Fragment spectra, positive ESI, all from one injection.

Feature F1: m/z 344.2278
93.9390 ... 21
104.9922 ... 120
133.0860 ... 999 "C6H13O3+"
177.1122 ... 260 "C8H17O4+"
186.9061 ... 28
239.1488 ... 70 "C10H23O6+"
241.8028 ... 20
244.2221 ... 20
262.9806 ... 106
283.1755 ... 58 "C12H27O7+"
322.2662 ... 22
327.2017 ... 367 "C14H31O8+"
327.9249 ... 26
344.2289 ... 33 "precursor"
Interpretation: Best structure, with high confidence: heptaethylene glycol, OCCOCCOCCOCCOCCOCCOCCO (C14H30O8, [M+NH4]+). Likely class: Organooxygen compounds. (p = 0.97). It comes off at 152 s.
Structure candidates for C14H30O8 [M+NH4]+, most likely first: 0.97 heptaethylene glycol, OCCOCCOCCOCCOCCOCCOCCO; 0.03 not listed

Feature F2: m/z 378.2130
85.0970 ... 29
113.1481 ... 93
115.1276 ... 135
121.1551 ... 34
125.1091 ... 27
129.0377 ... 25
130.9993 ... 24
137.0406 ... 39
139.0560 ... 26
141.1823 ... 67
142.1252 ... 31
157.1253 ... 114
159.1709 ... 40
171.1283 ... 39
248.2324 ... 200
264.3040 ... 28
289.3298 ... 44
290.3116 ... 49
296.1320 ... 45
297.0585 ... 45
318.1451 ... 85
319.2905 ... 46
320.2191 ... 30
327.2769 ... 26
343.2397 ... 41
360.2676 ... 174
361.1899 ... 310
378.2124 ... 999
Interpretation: No annotation. It comes off at 157 s.

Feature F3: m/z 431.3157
95.0851 ... 42 "C7H11+"
97.0645 ... 353 "C6H9O+"
98.9841 ... 35
109.0647 ... 38
109.1010 ... 59 "C8H13+"
123.0808 ... 31
125.0595 ... 34 "C7H9O2+"
161.1323 ... 41
163.1120 ... 39 "C11H15O+"
175.1116 ... 43 "C12H15O+"
177.1274 ... 232 "C12H17O+"
191.1796 ... 42
201.1639 ... 33 "C15H21+"
215.1431 ... 38 "C15H19O+"
229.1577 ... 40 "C16H21O+"
237.1849 ... 48 "C15H25O2+"
243.1745 ... 39 "C17H23O+"
251.1803 ... 43
269.1902 ... 215 "C19H25O+"
271.2055 ... 69 "C19H27O+"
297.2210 ... 150 "C21H29O+"
311.2952 ... 43
317.2469 ... 63 "C21H33O2+"
367.2993 ... 340 "C26H39O+"
377.2841 ... 259 "C27H37O+"
395.2946 ... 999 "C27H39O2+"
413.3052 ... 408 "C27H41O3+"
431.3151 ... 538 "precursor"
Interpretation: [M+H]+ of C27H42O4; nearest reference CC(CCCC(C)C1CCC2C3C(O)CC4=CC(=O)CCC4(C)C3CCC12C)C(=O)O, or a close isomer. Could also be CC(CCCC(C)C1CCC2C3C(O)C=C4CC(=O)CCC4(C)C3CCC12C)C(=O)O. (Lipids and lipid-like molecules / Steroids and steroid derivatives). It comes off at 284 s.

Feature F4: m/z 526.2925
91.0539 ... 103 "C7H7+"
93.0696 ... 106 "C7H9+"
95.0850 ... 93 "C7H11+"
98.9840 ... 58 "H4O4P+"
104.1066 ... 55 "C5H14NO+"
105.0698 ... 88 "C8H9+"
107.0856 ... 73 "C8H11+"
117.0701 ... 65 "C9H9+"
119.0854 ... 131 "C9H11+"
121.1011 ... 62 "C9H13+"
124.9998 ... 348 "C2H6O4P+"
131.0857 ... 139 "C10H11+"
133.0863 ... 49
133.1012 ... 97 "C10H13+"
143.0850 ... 52 "C11H11+"
145.1013 ... 83 "C11H13+"
157.1012 ... 52 "C12H13+"
163.0154 ... 211 "C5H8O4P+"
171.1160 ... 66 "C13H15+"
181.0260 ... 882 "C5H10O5P+"
184.0729 ... 110 "C5H15NO4P+"
185.1328 ... 56 "C14H17+"
203.1792 ... 66 "C15H23+"
235.0353 ... 67
269.2258 ... 68 "C20H29+"
354.2789 ... 194 "C24H36NO+"
385.2741 ... 999 "C25H37O3+"
467.2549 ... 157 "C25H40O6P+"
Interpretation: The ion is C27H45NO7P+. Likely class: Glycerophospholipids. (p = 1.00). It comes off at 412 s.

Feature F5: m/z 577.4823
95.0853 ... 84 "C7H11+"
97.1009 ... 76 "C7H13+"
107.0854 ... 30 "C8H11+"
109.1011 ... 44 "C8H13+"
121.1012 ... 105 "C9H13+"
123.1168 ... 46 "C9H15+"
125.0961 ... 76 "C8H13O+"
137.1327 ... 33 "C10H17+"
139.1119 ... 187 "C9H15O+"
171.1018 ... 45 "C9H15O3+"
185.1174 ... 120 "C10H17O3+"
203.1279 ... 47 "C10H19O4+"
261.2220 ... 29 "C18H29O+"
263.2368 ... 52 "C18H31O+"
279.2318 ... 176 "C18H31O2+"
289.2531 ... 34 "C20H33O+"
295.2264 ... 34 "C18H31O3+"
357.3520 ... 45 "C26H45+"
375.3623 ... 69 "C26H47O+"
391.3574 ... 74 "C26H47O2+"
415.3566 ... 46 "C28H47O2+"
429.3739 ... 28 "C29H49O2+"
433.3682 ... 88 "C28H49O3+"
513.4675 ... 62 "C35H61O2+"
523.4514 ... 116 "C36H59O2+"
541.4619 ... 477 "C36H61O3+"
559.4720 ... 624 "C36H63O4+"
577.4832 ... 999 "precursor"
Interpretation: The ion is C36H65O5+. (p = 0.99). It comes off at 532 s.

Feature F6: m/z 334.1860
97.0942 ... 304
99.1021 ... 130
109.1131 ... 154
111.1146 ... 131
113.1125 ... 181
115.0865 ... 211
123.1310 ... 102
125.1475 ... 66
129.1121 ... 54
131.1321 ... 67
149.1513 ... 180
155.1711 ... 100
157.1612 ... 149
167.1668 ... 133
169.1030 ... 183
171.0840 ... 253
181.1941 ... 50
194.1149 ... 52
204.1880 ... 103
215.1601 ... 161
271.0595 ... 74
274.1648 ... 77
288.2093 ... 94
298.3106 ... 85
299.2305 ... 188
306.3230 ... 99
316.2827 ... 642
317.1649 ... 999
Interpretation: Not annotated. It comes off at 575 s.

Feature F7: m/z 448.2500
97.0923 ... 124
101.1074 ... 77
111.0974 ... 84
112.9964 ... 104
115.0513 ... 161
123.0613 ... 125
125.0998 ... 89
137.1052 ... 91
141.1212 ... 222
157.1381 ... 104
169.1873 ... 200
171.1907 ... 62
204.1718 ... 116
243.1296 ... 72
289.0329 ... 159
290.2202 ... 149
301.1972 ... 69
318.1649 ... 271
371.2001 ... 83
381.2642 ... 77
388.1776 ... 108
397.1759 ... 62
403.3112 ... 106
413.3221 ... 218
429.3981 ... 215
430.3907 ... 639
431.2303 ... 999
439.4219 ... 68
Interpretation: No confident match or formula. It comes off at 759 s.

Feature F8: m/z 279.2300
95.0853 ... 148 "C7H11+"
109.1012 ... 121 "C8H13+"
121.1015 ... 40 "C9H13+"
123.0805 ... 22 "C8H11O+"
123.1169 ... 95 "C9H15+"
135.1172 ... 29 "C10H15+"
137.0959 ... 40 "C9H13O+"
137.1326 ... 105 "C10H17+"
149.1329 ... 34 "C11H17+"
151.1122 ... 22 "C10H15O+"
151.1482 ... 52 "C11H19+"
159.1169 ... 29
163.1122 ... 26 "C11H15O+"
173.1323 ... 44
177.1277 ... 38 "C12H17O+"
181.1233 ... 27
191.1045 ... 25
191.1436 ... 40 "C13H19O+"
195.1380 ... 46 "C12H19O2+"
209.1538 ... 57 "C13H21O2+"
215.1435 ... 37
223.0518 ... 27
223.1691 ... 40 "C14H23O2+"
243.2106 ... 42 "C18H27+"
261.1476 ... 25
261.1844 ... 34
261.2216 ... 74 "C18H29O+"
279.2317 ... 999 "precursor"
Interpretation: The ion is C18H31O2+. (p = 1.00). It comes off at 767 s.

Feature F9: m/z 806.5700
124.9999 ... 38
146.9819 ... 210
184.0735 ... 999 "C5H15NO4P+"
600.5079 ... 61
601.5109 ... 38
621.4861 ... 24
622.4895 ... 134
623.4920 ... 79
746.4825 ... 20
Interpretation: C46H81NO8P+; most likely C46H80NO8P as [M+H]+. No structure assigned. Likely class: Glycerophospholipids. (p = 0.92). It comes off at 1067 s.

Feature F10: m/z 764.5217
91.0540 ... 120 "C7H7+"
93.0696 ... 80 "C7H9+"
95.0853 ... 138 "C7H11+"
97.1010 ... 32
105.0697 ... 78 "C8H9+"
107.0854 ... 60 "C8H11+"
109.1011 ... 90 "C8H13+"
117.0699 ... 85 "C9H9+"
119.0855 ... 91 "C9H11+"
121.1011 ... 40 "C9H13+"
123.1168 ... 55 "C9H15+"
129.0699 ... 36
131.0856 ... 118 "C10H11+"
133.1012 ... 67 "C10H13+"
143.0856 ... 43 "C11H11+"
145.1013 ... 72 "C11H13+"
147.1170 ... 37
159.1170 ... 54 "C12H15+"
161.1326 ... 30
171.1169 ... 34
173.1323 ... 31
201.1639 ... 46 "C15H21+"
239.2371 ... 84 "C16H31O+"
282.2794 ... 37
313.2740 ... 127 "C19H37O3+"
354.2791 ... 72 "C24H36NO+"
385.2743 ... 55 "C25H37O3+"
623.5037 ... 999 "C41H67O4+"
Interpretation: Lipid: PE 38:6 (C43H74NO8P, [M+H]+). It comes off at 1126 s.

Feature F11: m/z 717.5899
184.0732 ... 999 "C5H15NO4P+"
576.5638 ... 117
592.5880 ... 56
593.5985 ... 87 "C38H77N2O2+"
699.6277 ... 143
Interpretation: The ion is C40H82N2O6P+. Likely class: Sphingolipids. (p = 1.00). It comes off at 1165 s.

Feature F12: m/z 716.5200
95.0852 ... 22
146.9819 ... 515
184.0738 ... 52 "C5H15NO4P+"
239.2367 ... 24
263.2368 ... 29
570.5475 ... 249 "C35H72NO4+"
575.5034 ... 999 "C37H67O4+"
592.5293 ... 458 "C37H70NO4+"
716.5203 ... 109 "precursor"
Interpretation: The ion is C39H75NO8P+. Likely class: Glycerophospholipids. (p = 0.92). It comes off at 1169 s.

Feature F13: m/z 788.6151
184.0721 ... 999 "C9H12O4+•"
185.0562 ... 108
186.0665 ... 28
770.8023 ... 21
Interpretation: Lipid: PC 36:1 (C44H86NO8P, [M+H]+). It comes off at 1341 s.

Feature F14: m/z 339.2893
93.0697 ... 23 "C7H9+"
95.0853 ... 104 "C7H11+"
97.0644 ... 17 "C6H9O+"
97.1009 ... 83 "C7H13+"
107.0853 ... 35 "C8H11+"
109.1011 ... 76 "C8H13+"
111.0803 ... 19 "C7H11O+"
111.1167 ... 37 "C8H15+"
121.1011 ... 106 "C9H13+"
123.1168 ... 39 "C9H15+"
125.0960 ... 18 "C8H13O+"
125.1332 ... 7 "C9H17+"
135.1169 ... 99 "C10H15+"
137.1324 ... 18 "C10H17+"
139.1118 ... 26 "C9H15O+"
149.1325 ... 54 "C11H17+"
151.1481 ... 13 "C11H19+"
153.1273 ... 17 "C10H17O+"
163.1483 ... 25 "C12H19+"
165.1640 ... 18 "C12H21+"
167.1428 ... 9 "C11H19O+"
177.1637 ... 12 "C13H21+"
191.1794 ... 9 "C14H23+"
247.2422 ... 39 "C18H31+"
265.2527 ... 53 "C18H33O+"
279.1183 ... 10
321.2795 ... 6 "C21H37O2+"
339.2892 ... 999 "precursor"
Interpretation: The ion is C21H39O3+. (p = 1.00). It comes off at 1354 s.

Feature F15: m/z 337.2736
91.0541 ... 23 "C7H7+"
93.0696 ... 71 "C7H9+"
95.0852 ... 254 "C7H11+"
97.0644 ... 29 "C6H9O+"
97.1009 ... 77 "C7H13+"
105.0699 ... 29 "C8H9+"
107.0854 ... 68 "C8H11+"
109.1010 ... 201 "C8H13+"
111.0801 ... 28 "C7H11O+"
111.1167 ... 23 "C8H15+"
119.0854 ... 46 "C9H11+"
121.1011 ... 103 "C9H13+"
123.0803 ... 20 "C8H11O+"
123.1168 ... 110 "C9H15+"
133.1011 ... 64 "C10H13+"
135.1169 ... 62 "C10H15+"
137.0959 ... 20 "C9H13O+"
137.1325 ... 60 "C10H17+"
147.1169 ... 65 "C11H15+"
149.1324 ... 62 "C11H17+"
151.1482 ... 36 "C11H19+"
161.1326 ... 74 "C12H17+"
163.1483 ... 40 "C12H19+"
175.1480 ... 46 "C13H19+"
245.2264 ... 60 "C18H29+"
249.1469 ... 20
263.2372 ... 122 "C18H31O+"
337.2739 ... 999 "precursor"
Interpretation: The ion is C21H37O3+. (p = 1.00). It comes off at 1356 s.

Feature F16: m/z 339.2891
93.0696 ... 27 "C7H9+"
95.0853 ... 103 "C7H11+"
97.0646 ... 16 "C6H9O+"
97.1010 ... 82 "C7H13+"
99.0802 ... 8 "C6H11O+"
107.0855 ... 32 "C8H11+"
109.1011 ... 72 "C8H13+"
111.0805 ... 17 "C7H11O+"
111.1168 ... 40 "C8H15+"
113.0959 ... 6 "C7H13O+"
121.1012 ... 99 "C9H13+"
123.1168 ... 34 "C9H15+"
125.0961 ... 18 "C8H13O+"
125.1325 ... 7 "C9H17+"
135.1169 ... 101 "C10H15+"
137.1327 ... 18 "C10H17+"
139.1119 ... 24 "C9H15O+"
149.1326 ... 59 "C11H17+"
151.1485 ... 13 "C11H19+"
153.1274 ... 15 "C10H17O+"
163.1482 ... 26 "C12H19+"
165.1639 ... 15 "C12H21+"
167.1434 ... 10 "C11H19O+"
177.1638 ... 14 "C13H21+"
191.1796 ... 9 "C14H23+"
247.2422 ... 52 "C18H31+"
265.2527 ... 62 "C18H33O+"
339.2895 ... 999 "precursor"
Interpretation: The ion is C21H39O3+. (p = 1.00). It comes off at 1407 s.

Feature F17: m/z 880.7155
184.0736 ... 999 "C5H15NO4P+"
579.6418 ... 47 "C40H83O+"
592.5564 ... 60
607.6382 ... 36
697.7695 ... 45
820.7419 ... 111
821.7291 ... 192
822.8096 ... 22
850.0193 ... 20
851.0140 ... 30
861.8321 ... 30
862.7849 ... 124
863.7172 ... 34
Interpretation: Lipid: PC O-44:4 (C52H98NO7P, [M+H]+). Only the total of carbons and double bonds is known. It comes off at 1463 s.

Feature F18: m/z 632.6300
252.2690 ... 128 "C17H34N+"
253.2724 ... 41
264.2687 ... 999 "C18H34N+"
265.2720 ... 355
266.2743 ... 63
282.2794 ... 217 "C18H36NO+"
283.2827 ... 81
613.6106 ... 29
614.6220 ... 56 "C42H80NO+"
632.6354 ... 33 "precursor"
Interpretation: C42H82NO2+; most likely C42H83NO3 as [M+H-H2O]+. No structure assigned. Likely class: Sphingolipids. (p = 0.99). It comes off at 1468 s.

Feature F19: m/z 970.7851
91.0540 ... 815 "C7H7+"
93.0697 ... 419 "C7H9+"
95.0853 ... 610 "C7H11+"
105.0697 ... 645 "C8H9+"
107.0855 ... 375 "C8H11+"
109.1011 ... 339 "C8H13+"
117.0699 ... 475 "C9H9+"
119.0855 ... 747 "C9H11+"
121.1012 ... 553 "C9H13+"
129.0698 ... 247 "C10H9+"
131.0857 ... 613 "C10H11+"
133.1012 ... 726 "C10H13+"
135.1169 ... 389 "C10H15+"
143.0856 ... 253 "C11H11+"
145.1012 ... 406 "C11H13+"
147.1171 ... 300 "C11H15+"
157.1013 ... 238 "C12H13+"
159.1168 ... 250 "C12H15+"
161.1326 ... 251 "C12H17+"
171.1168 ... 335 "C13H15+"
175.1482 ... 218 "C13H19+"
201.1642 ... 240 "C15H21+"
203.1796 ... 627 "C15H23+"
265.2535 ... 218 "C18H33O+"
269.2267 ... 312 "C20H29+"
339.2896 ... 970 "C21H39O3+"
625.5191 ... 708 "C41H69O4+"
649.5190 ... 999 "C43H69O4+"
Interpretation: C63H104NO6+; most likely C63H100O6 as [M+NH4]+. No structure assigned. Likely class: Glycerolipids. (p = 1.00). It comes off at 1612 s.

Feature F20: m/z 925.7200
91.0540 ... 10 "C7H7+"
93.0696 ... 10 "C7H9+"
95.0852 ... 22 "C7H11+"
107.0855 ... 8 "C8H11+"
109.1011 ... 15 "C8H13+"
119.0854 ... 8 "C9H11+"
121.1012 ... 10 "C9H13+"
123.1169 ... 13 "C9H15+"
131.0853 ... 8 "C10H11+"
239.2365 ... 8 "C16H31O+"
263.2378 ... 11 "C18H31O+"
351.2298 ... 65 "C22H32NaO2+"
575.5032 ... 124 "C37H67O4+"
597.4854 ... 127
598.4922 ... 9
599.5073 ... 8
601.5110 ... 9
621.4858 ... 20
623.5043 ... 50 "C41H67O4+"
627.5258 ... 10
628.5283 ... 8
643.4709 ... 8
645.4858 ... 117
647.5034 ... 60 "C43H67O4+"
669.4854 ... 164 "C43H66NaO4+"
670.4912 ... 14
671.5020 ... 9
925.7261 ... 999 "precursor"
Interpretation: C59H98NaO6+; most likely C59H98O6 as [M+Na]+. No structure assigned. Likely class: Glycerolipids. (p = 0.97). It comes off at 1621 s.

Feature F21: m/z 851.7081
95.0853 ... 17 "C7H11+"
97.1010 ... 6 "C7H13+"
109.1011 ... 14 "C8H13+"
121.1010 ... 9 "C9H13+"
123.1170 ... 11 "C9H15+"
135.1169 ... 8 "C10H15+"
137.1323 ... 5 "C10H17+"
211.2057 ... 5 "C14H27O+"
237.2213 ... 7 "C16H29O+"
263.2376 ... 12 "C18H31O+"
303.2308 ... 7 "C20H31O2+"
547.4727 ... 45 "C35H63O4+"
549.4874 ... 108 "C35H65O4+"
569.4544 ... 49
571.4705 ... 103
573.4875 ... 69 "C37H65O4+"
575.5033 ... 59 "C37H67O4+"
595.4701 ... 74 "C37H64NaO4+"
597.4851 ... 54 "C37H66NaO4+"
601.5186 ... 43
623.5008 ... 48 "C39H68NaO4+"
851.7094 ... 999 "precursor"
Interpretation: C53H96NaO6+; most likely C53H96O6 as [M+Na]+. No structure assigned. Likely class: Glycerolipids. (p = 0.94). It comes off at 1638 s.

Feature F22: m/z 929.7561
95.0854 ... 14 "C7H11+"
109.1011 ... 11 "C8H13+"
121.1013 ... 11 "C9H13+"
265.2528 ... 18 "C18H33O+"
327.2293 ... 14 "C20H32NaO2+"
339.2895 ... 26 "C21H39O3+"
353.2458 ... 13 "C22H34NaO2+"
575.5040 ... 22 "C37H67O4+"
577.5188 ... 33 "C37H69O4+"
597.4855 ... 28
599.5015 ... 31
600.5066 ... 9
601.5202 ... 13 "C39H69O4+"
603.5349 ... 46 "C39H71O4+"
604.5377 ... 15
623.5015 ... 18
625.5182 ... 120
626.5226 ... 37
627.5349 ... 20 "C41H71O4+"
647.5012 ... 172
648.5054 ... 56
649.5172 ... 38
650.5192 ... 12
651.5350 ... 48 "C43H71O4+"
652.5384 ... 16
673.5170 ... 89 "C43H70NaO4+"
674.5211 ... 30
929.7575 ... 999 "precursor"
Interpretation: Best ion formula, uncertain: C59H102NaO6+. It comes off at 1656 s.

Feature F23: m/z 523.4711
95.0853 ... 584 "C7H11+"
97.1009 ... 108 "C7H13+"
109.1011 ... 422 "C8H13+"
111.1167 ... 101 "C8H15+"
123.1169 ... 234 "C9H15+"
125.1325 ... 54 "C9H17+"
137.1327 ... 117 "C10H17+"
151.1482 ... 55 "C11H19+"
165.1642 ... 26 "C12H21+"
207.2108 ... 55 "C15H27+"
211.2058 ... 26 "C14H27O+"
225.2216 ... 339 "C15H29O+"
239.2386 ... 18
385.2919 ... 18
523.4725 ... 999 "precursor"
Interpretation: The ion is C33H63O4+. Likely class: Glycerolipids. (p = 0.96). It comes off at 1663 s.

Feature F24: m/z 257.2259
93.0696 ... 14 "C7H9+"
95.0853 ... 48 "C7H11+"
105.0698 ... 14 "C8H9+"
107.0854 ... 24 "C8H11+"
109.1011 ... 60 "C8H13+"
119.0854 ... 11 "C9H11+"
121.1012 ... 46 "C9H13+"
123.1169 ... 24 "C9H15+"
133.1012 ... 32 "C10H13+"
135.1170 ... 99 "C10H15+"
145.1013 ... 8 "C11H13+"
147.1170 ... 134 "C11H15+"
149.1326 ... 78 "C11H17+"
159.1170 ... 12 "C12H15+"
161.1326 ... 139 "C12H17+"
163.1483 ... 31 "C12H19+"
173.1326 ... 15 "C13H17+"
175.1483 ... 114 "C13H19+"
187.1483 ... 32 "C14H19+"
189.1637 ... 8 "C14H21+"
201.1641 ... 59 "C15H21+"
215.1799 ... 12 "C16H23+"
229.1953 ... 6 "C17H25+"
257.2266 ... 999 "precursor"
Interpretation: The ion is C19H29+. Likely class: Steroids and steroid derivatives. (p = 1.00). It comes off at 1716 s.

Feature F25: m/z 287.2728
93.0696 ... 11 "C7H9+"
95.0853 ... 68 "C7H11+"
97.1009 ... 13 "C7H13+"
105.0696 ... 14 "C8H9+"
107.0854 ... 31 "C8H11+"
109.1011 ... 68 "C8H13+"
119.0856 ... 25 "C9H11+"
121.1012 ... 42 "C9H13+"
123.1168 ... 36 "C9H15+"
133.1012 ... 51 "C10H13+"
135.1169 ... 119 "C10H15+"
137.1323 ... 12 "C10H17+"
147.1170 ... 93 "C11H15+"
149.1326 ... 40 "C11H17+"
161.1325 ... 101 "C12H17+"
163.1484 ... 17 "C12H19+"
175.1482 ... 174 "C13H19+"
177.1638 ... 22 "C13H21+"
179.1795 ... 17 "C13H23+"
189.1638 ... 65 "C14H21+"
191.1797 ... 44 "C14H23+"
193.1952 ... 12 "C14H25+"
203.1796 ... 44 "C15H23+"
205.1953 ... 33 "C15H25+"
217.1952 ... 27 "C16H25+"
231.2108 ... 40 "C17H27+"
245.2266 ... 10 "C18H29+"
287.2735 ... 999 "precursor"
Interpretation: The ion is C21H35+. (p = 0.99). It comes off at 1717 s.

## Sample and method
Species: Homo sapiens
Acquired on: LTQ Velos ETD
Preparation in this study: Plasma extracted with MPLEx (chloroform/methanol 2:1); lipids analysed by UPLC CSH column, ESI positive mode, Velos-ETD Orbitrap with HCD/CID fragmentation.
Method: LC-MS/MS lipidomics, positive mode
Material: blood plasma
Clinical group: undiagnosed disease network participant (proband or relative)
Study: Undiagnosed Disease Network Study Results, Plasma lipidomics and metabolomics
